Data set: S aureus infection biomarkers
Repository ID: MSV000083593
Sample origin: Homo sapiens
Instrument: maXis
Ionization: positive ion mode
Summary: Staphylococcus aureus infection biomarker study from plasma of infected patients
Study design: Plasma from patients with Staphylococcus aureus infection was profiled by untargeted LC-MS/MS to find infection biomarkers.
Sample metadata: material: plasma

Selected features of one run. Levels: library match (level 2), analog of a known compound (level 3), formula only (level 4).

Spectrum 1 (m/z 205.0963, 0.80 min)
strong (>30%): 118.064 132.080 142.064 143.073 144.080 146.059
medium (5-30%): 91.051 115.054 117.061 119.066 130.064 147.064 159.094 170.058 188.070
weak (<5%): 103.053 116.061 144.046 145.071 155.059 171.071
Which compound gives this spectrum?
Level 2: Tryptophan | C11H12N2O2 | [M+H]+ | NC(Cc1c[nH]c2ccccc12)C(=O)O. Compound class: Organoheterocyclic compounds / Indoles and derivatives.
Peak formulas, by exact mass: 115.054 C9H7+ | 118.064 C8H8N+ | 130.064 C9H8N+ indolylmethyl (quinolinium) | 132.080 C9H10N+ | 142.064 C10H8N+ | 144.080 C10H10N+ | 146.059 C9H8NO+ | 170.058 C11H8NO+ | 188.070 C11H10NO2+

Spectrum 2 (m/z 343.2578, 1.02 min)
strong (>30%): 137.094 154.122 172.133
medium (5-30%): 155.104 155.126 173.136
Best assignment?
The ion is C18H35N2O4+. Class: Carboxylic acids and derivatives. Estimated probability 1.00.
Peak formulas, by exact mass: 137.094 C9H13O+ | 154.122 C9H16NO+ | 172.133 C9H18NO2+

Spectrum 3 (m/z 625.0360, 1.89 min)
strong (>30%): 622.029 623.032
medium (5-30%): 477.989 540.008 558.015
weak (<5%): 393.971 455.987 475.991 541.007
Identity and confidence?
Unknown.

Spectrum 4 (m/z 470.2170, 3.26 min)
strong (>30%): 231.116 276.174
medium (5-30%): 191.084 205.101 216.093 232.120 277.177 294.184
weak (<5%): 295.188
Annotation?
C26H32NO7+; most likely C26H31NO7 as [M+H]+. No structure assigned. Class: Organooxygen compounds. Estimated probability 0.93.
Peak formulas, by exact mass: 191.084 C15H11+ | 205.101 C16H13+ | 231.116 C18H15+ | 276.174 C20H22N+ | 294.184 C20H24NO+
Ranked candidates for C26H31NO7 [M+H]+: CN(C)CCC=C1c2ccccc2CC(OC2OC(C(=O)O)C(O)C(O)C2O)c2ccccc21 (in silico): 0.18 | C[N+](C)(CCC=C1c2ccccc2CC(O)c2ccccc21)C1OC(C(=O)[O-])C(O)C(O)C1O: 0.09 | none of these: 0.73

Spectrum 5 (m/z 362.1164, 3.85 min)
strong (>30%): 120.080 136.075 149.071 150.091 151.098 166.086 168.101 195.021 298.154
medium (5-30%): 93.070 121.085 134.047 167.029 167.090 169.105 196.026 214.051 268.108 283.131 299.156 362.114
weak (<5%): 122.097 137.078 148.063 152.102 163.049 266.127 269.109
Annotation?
C17H19N3O4S, [M+H]+: Omeprazole sulfone or an isomer (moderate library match). n1cc(C)c(OC)c(C)c1CS(=O)(=O)c1nc2cc(OC)ccc2[nH]1. (Organoheterocyclic compounds > Benzimidazoles).
Peak formulas, by exact mass: 93.070 C7H9+ | 120.080 C8H10N+ | 122.097 C8H12N+ | 136.075 C8H10NO+ | 149.071 C8H9N2O+ | 150.091 C9H12NO+ | 166.086 C9H12NO2+ | 168.101 C9H14NO2+ | 214.051 C9H12NO3S+ | 298.154 C17H20N3O2+ | 362.114 C17H20N3O4S+ (precursor)

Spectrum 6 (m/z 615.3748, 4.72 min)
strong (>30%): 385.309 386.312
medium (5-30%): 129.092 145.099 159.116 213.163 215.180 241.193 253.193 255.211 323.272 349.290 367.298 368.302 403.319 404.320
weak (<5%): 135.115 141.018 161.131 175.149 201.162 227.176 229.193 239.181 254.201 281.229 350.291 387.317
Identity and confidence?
C32H55O11+; most likely C32H54O11 as [M+H]+. No structure assigned. Class: Steroids and steroid derivatives. Estimated probability 0.94.
Peak formulas, by exact mass: 141.018 C6H5O4+ | 159.116 C12H15+ | 161.131 C12H17+ | 213.163 C16H21+ | 215.180 C16H23+ | 229.193 C17H25+ | 241.193 C18H25+ | 253.193 C19H25+ | 255.211 C19H27+ | 323.272 C24H35+ | 385.309 C26H41O2+ | 403.319 C26H43O3+

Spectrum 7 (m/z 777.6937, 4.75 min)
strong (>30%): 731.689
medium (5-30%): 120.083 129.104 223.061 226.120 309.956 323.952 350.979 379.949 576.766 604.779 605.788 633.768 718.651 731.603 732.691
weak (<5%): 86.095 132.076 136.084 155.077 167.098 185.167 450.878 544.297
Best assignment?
The ion is C47H94NaO6+. Class: Carboxylic acids and derivatives. Estimated probability 0.92.
Peak formulas, by exact mass: 731.689 C46H92NaO4+

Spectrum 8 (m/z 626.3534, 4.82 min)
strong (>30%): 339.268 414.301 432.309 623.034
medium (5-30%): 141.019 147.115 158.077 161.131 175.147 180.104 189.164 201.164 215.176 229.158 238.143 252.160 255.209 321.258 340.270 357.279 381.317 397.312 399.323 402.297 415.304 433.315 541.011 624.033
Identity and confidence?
C32H52NO11+; most likely C32H51NO11 as [M+H]+. No structure assigned. Class: Steroids and steroid derivatives. Estimated probability 0.96.
Peak formulas, by exact mass: 147.115 C11H15+ | 161.131 C12H17+ | 175.147 C13H19+ | 189.164 C14H21+ | 201.164 C15H21+ | 229.158 C16H21O+ | 238.143 C13H20NO3+ | 252.160 C14H22NO3+ | 255.209 C19H27+ | 321.258 C24H33+ | 339.268 C24H35O+ | 357.279 C24H37O2+ | 399.323 C27H43O2+ | 402.297 C25H40NO3+ | 414.301 C26H40NO3+ | 432.309 C26H42NO4+
Ranked candidates for C32H51NO11 [M+H]+: Glycochenodeoxycholic acid 3-glucuronide, CC(CCC(=O)NCC(=O)O)C1CCC2C3C(O)CC4CC(OC5OC(C(=O)O)C(O)C(O)C5O)CCC4(C)C3CCC12C: 0.23 | CC(CCC(=O)NCC(=O)O)C1CCC2C3CCC4CC(OC5OC(C(=O)O)C(O)C(O)C5O)CCC4(C)C3CC(O)C12C (in silico): 0.08 | none of these: 0.69

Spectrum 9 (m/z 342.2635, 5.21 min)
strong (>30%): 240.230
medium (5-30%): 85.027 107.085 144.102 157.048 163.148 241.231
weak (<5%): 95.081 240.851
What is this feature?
The ion is C19H36NO4+. Class: Fatty Acyls. Estimated probability 1.00.
Peak formulas, by exact mass: 85.027 C4H5O2+ | 107.085 C8H11+ | 144.102 C7H14NO2+ | 157.048 C7H9O4+ | 163.148 C12H19+ | 240.230 C15H30NO+

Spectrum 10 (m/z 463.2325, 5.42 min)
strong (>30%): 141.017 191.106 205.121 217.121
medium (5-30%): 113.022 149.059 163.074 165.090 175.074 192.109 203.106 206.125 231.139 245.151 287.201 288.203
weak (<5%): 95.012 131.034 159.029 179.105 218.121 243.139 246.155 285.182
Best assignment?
The ion is C25H35O8+. Estimated probability 0.98.
Peak formulas, by exact mass: 95.012 C5H3O2+ | 113.022 C5H5O3+ | 141.017 C6H5O4+ | 149.059 C9H9O2+ | 159.029 C6H7O5+ | 163.074 C10H11O2+ | 165.090 C10H13O2+ | 175.074 C11H11O2+ | 191.106 C12H15O2+ | 203.106 C13H15O2+ | 205.121 C13H17O2+ | 217.121 C14H17O2+ | 231.139 C15H19O2+ | 245.151 C16H21O2+ | 287.201 C19H27O2+

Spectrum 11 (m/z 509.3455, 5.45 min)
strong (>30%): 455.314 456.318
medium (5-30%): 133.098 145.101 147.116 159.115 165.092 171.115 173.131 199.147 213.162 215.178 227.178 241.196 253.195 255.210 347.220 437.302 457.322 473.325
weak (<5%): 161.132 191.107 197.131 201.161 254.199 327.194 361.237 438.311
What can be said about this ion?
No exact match. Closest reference: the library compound, COC(=O)C(CO)CCCC(C)C1CCC2C3C(O)CC4CC(O)CCC4(C)C3CC(O)C12C ([M+H]+ 481.3524), shifted by +27.9949 (+CO). (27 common, 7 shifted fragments) So [M+H]+ of C29H48O7. Treat the relationship as a lead only.
Peak formulas, by exact mass: 145.101 C11H13+ | 147.116 C11H15+ | 159.115 C12H15+ | 161.132 C12H17+ | 171.115 C13H15+ | 173.131 C13H17+ | 197.131 C15H17+ | 199.147 C15H19+ | 213.162 C16H21+ | 215.178 C16H23+ | 227.178 C17H23+ | 253.195 C19H25+ | 255.210 C19H27+ | 347.220 C21H31O4+ | 361.237 C22H33O4+ | 455.314 C29H43O4+ | 473.325 C29H45O5+

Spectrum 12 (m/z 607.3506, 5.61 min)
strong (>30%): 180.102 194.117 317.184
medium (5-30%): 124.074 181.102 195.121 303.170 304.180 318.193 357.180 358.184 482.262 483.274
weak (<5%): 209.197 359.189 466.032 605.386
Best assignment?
C34H47N4O6+; most likely C34H46N4O6 as [M+H]+. No structure assigned. Class: Tetrapyrroles and derivatives. Estimated probability 0.96.
Peak formulas, by exact mass: 180.102 C10H14NO2+ | 181.102 C14H13+ | 194.117 C11H16NO2+ | 303.170 C17H23N2O3+ | 304.180 C20H22N3+ | 317.184 C18H25N2O3+ | 357.180 C20H25N2O4+ | 482.262 C27H36N3O5+ | 483.274 C29H39O6+

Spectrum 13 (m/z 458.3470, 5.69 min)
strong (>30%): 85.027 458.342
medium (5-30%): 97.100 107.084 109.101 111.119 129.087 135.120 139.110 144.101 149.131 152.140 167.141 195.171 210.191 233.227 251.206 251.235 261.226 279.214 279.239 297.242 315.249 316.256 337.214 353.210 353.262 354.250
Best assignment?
Lipid: CAR 18:1;O2 (C25H47NO6, [M+H]+). The places of the oxygens and of any double bond are not determined.
Peak formulas, by exact mass: 85.027 C4H5O2+ | 97.100 C7H13+ | 109.101 C8H13+ | 139.110 C9H15O+ | 144.101 C7H14NO2+ | 149.131 C11H17+ | 167.141 C11H19O+ | 233.227 C17H29+ | 251.235 C17H31O+ | 279.214 C14H31O5+ | 297.242 C18H33O3+ | 315.249 C18H35O4+ | 458.342 C25H48NO6+ (precursor)

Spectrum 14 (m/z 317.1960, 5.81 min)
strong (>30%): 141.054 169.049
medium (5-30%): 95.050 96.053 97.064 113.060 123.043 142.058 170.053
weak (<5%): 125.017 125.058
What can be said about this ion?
C16H29O6+; most likely C16H28O6 as [M+H]+. No structure assigned. Estimated probability 0.98.
Peak formulas, by exact mass: 97.064 C6H9O+ | 113.060 C6H9O2+ | 123.043 C7H7O2+ | 141.054 C7H9O3+ | 169.049 C8H9O4+

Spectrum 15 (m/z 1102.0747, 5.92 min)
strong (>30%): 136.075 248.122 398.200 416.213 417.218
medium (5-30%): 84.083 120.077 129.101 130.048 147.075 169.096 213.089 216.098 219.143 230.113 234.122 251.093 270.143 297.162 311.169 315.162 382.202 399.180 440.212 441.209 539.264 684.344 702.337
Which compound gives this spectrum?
Not annotated.

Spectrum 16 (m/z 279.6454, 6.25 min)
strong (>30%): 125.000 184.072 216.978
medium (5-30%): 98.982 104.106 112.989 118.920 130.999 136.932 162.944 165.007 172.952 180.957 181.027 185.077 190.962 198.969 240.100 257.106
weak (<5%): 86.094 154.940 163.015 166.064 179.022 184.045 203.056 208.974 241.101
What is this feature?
No confident match or formula.

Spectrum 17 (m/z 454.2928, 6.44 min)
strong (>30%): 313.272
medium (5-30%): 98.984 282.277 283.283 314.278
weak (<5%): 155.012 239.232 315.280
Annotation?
[M+H]+ of LPE 16:0, C21H44NO7P (rule-based lipid annotation).
Peak formulas, by exact mass: 98.984 H4O4P+ | 282.277 C18H36NO+ | 313.272 C19H37O3+

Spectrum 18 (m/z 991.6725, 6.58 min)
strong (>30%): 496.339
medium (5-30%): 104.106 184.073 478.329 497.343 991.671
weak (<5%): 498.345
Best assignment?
The ion is C48H101N2O14P2+. Class: Glycerophospholipids. Estimated probability 0.98.
Peak formulas, by exact mass: 104.106 C5H14NO+ | 184.073 C5H15NO4P+ | 991.671 C48H101N2O14P2+ (precursor)

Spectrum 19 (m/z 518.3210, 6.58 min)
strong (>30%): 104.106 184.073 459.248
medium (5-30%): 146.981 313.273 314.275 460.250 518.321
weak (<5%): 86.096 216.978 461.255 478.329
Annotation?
Tentative: LPC 16:0 (C24H50NO7P, [M+Na]+). (lysophosphatidylcholine).
Peak formulas, by exact mass: 86.096 C5H12N+ | 104.106 C5H14NO+ | 146.981 C2H5NaO4P+ | 313.273 C19H37O3+ | 459.248 C21H41NaO7P+ | 518.321 C24H50NNaO7P+ (precursor)

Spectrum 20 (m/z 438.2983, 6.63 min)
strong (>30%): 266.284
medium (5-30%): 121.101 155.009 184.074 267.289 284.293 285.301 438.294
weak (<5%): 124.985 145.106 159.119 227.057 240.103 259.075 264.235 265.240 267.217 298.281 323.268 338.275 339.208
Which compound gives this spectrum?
C21H45NO6P+; most likely C21H44NO6P as [M+H]+. No structure assigned. Class: Glycerophospholipids. Estimated probability 0.94.
Peak formulas, by exact mass: 121.101 C9H13+ | 155.009 C3H8O5P+ | 266.284 C18H36N+ | 284.293 C18H38NO+ | 339.208 C19H32O3P+ | 438.294 C21H45NO6P+ (precursor)

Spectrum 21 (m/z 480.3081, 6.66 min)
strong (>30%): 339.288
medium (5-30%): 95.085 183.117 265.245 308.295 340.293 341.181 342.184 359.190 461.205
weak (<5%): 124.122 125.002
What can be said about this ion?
Fragments are those of a lysophosphatidylethanolamine. Mass fits LPE 18:1, C23H46NO7P, as [M+H]+.
Peak formulas, by exact mass: 95.085 C7H11+ | 183.117 C14H15+ | 308.295 C20H38NO+ | 339.288 C21H39O3+

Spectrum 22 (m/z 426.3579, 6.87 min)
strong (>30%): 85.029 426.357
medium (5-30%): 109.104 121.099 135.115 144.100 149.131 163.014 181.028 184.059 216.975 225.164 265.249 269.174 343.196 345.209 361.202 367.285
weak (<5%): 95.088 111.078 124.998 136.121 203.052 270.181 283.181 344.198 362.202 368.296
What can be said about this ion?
Fragments are those of a acylcarnitine. Mass fits CAR 18:1, C25H47NO4, as [M+H]+.
Peak formulas, by exact mass: 85.029 C4H5O2+ | 144.100 C7H14NO2+ | 149.131 C11H17+ | 225.164 C17H21+ | 269.174 C15H25O4+ | 367.285 C22H39O4+ | 426.357 C25H48NO4+ (precursor)
